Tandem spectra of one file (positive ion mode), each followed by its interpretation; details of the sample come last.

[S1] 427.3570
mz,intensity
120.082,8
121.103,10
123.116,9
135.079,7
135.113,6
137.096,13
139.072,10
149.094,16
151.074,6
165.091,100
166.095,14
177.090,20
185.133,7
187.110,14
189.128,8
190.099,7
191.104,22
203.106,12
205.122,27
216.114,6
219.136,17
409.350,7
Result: Ion formula C29H47O2+; adduct and structure open. Likely class: Prenol lipids. RT 12.1 min.
Fragment ions: 123.116: C9H15+; 135.079: C9H11O+; 137.096: C9H13O+; 149.094: C10H13O+; 151.074: C9H11O2+; 165.091: C10H13O2+; 177.090: C11H13O2+; 185.133: C14H17+; 187.110: C13H15O+; 189.128: C13H17O+; 203.106: C13H15O2+; 205.122: C13H17O2+; 219.136: C14H19O2+
Possible structures for C29H46O2 [M+H]+ (probability): CC(C)=CCCC(C)=CCCC(C)CCCC1(C)CCc2c(C)c(O)c(C)c(C)c2O1, p=0.48; not listed, p=0.52

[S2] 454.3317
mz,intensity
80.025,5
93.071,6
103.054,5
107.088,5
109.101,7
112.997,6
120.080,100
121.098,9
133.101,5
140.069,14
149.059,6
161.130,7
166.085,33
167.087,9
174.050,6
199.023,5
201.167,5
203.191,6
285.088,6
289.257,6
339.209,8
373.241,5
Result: Ion C29H44NO3+, likely [M+H]+ of C29H43NO3; structure open. Likely class: Carboxylic acids and derivatives. RT 12.1 min.
Fragment ions: 93.071: C7H9+; 103.054: C8H7+; 109.101: C8H13+; 120.080: C8H10N+; 133.101: C10H13+; 140.069: C7H10NO2+; 149.059: C9H9O2+; 166.085: C9H12NO2+

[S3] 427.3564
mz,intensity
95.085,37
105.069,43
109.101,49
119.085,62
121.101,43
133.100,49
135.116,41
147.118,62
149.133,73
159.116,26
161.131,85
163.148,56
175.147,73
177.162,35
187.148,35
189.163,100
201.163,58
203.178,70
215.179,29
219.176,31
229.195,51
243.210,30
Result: Ion formula C29H47O2+; adduct and structure open. RT 12.3 min.
Fragment ions: 95.085: C7H11+; 105.069: C8H9+; 109.101: C8H13+; 119.085: C9H11+; 121.101: C9H13+; 133.100: C10H13+; 135.116: C10H15+; 159.116: C12H15+; 161.131: C12H17+; 163.148: C12H19+; 175.147: C13H19+; 177.162: C13H21+; 187.148: C14H19+; 189.163: C14H21+; 201.163: C15H21+; 203.178: C15H23+; 215.179: C16H23+; 229.195: C17H25+; 243.210: C18H27+
Possible structures for C29H46O2 [M+H]+ (probability): CC1C(=O)CCC2(C)C1CCC1(C)C2CCC2C3C4OCC3(CCC4(C)C)CCC21C, p=0.15; CC1(C)CCC23CCC4(C)C(CCC5C6(C)CCC(=O)C(C)(C)C6CCC54C)C2C1O3, p=0.09; not listed, p=0.76

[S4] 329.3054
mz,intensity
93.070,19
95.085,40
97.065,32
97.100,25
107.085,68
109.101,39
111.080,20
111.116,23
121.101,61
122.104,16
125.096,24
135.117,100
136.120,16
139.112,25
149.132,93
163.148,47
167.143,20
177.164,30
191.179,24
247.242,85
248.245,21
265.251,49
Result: Ion C20H41O3+, likely [M+H]+ of C20H40O3; structure open. Likely class: Fatty Acyls. RT 12.4 min.
Fragment ions: 93.070: C7H9+; 95.085: C7H11+; 97.065: C6H9O+; 97.100: C7H13+; 107.085: C8H11+; 109.101: C8H13+; 111.080: C7H11O+; 111.116: C8H15+; 121.101: C9H13+; 125.096: C8H13O+; 135.117: C10H15+; 139.112: C9H15O+; 149.132: C11H17+; 163.148: C12H19+; 167.143: C11H19O+; 177.164: C13H21+; 247.242: C18H31+ (loss of C2H10O3); 265.251: C18H33O+ (loss of C2H8O2)
Possible structures for C20H40O3 [M+H]+ (probability): ethyl 18-hydroxyoctadecanoate, CCOC(=O)CCCCCCCCCCCCCCCCCO, p=0.08; ethyl 12-hydroxyoctadecanoate, CCCCCCC(O)CCCCCCCCCCC(=O)OCC, p=0.06; ethyl 10-hydroxyoctadecanoate, CCCCCCCCC(O)CCCCCCCCC(=O)OCC, p=0.04; not listed, p=0.82

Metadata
The study covers: Homo sapiens, Rattus norvegicus
Instrument: maXis
Preparation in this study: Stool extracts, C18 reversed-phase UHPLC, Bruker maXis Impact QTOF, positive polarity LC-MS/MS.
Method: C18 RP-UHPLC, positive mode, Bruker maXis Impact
Material: stool
Data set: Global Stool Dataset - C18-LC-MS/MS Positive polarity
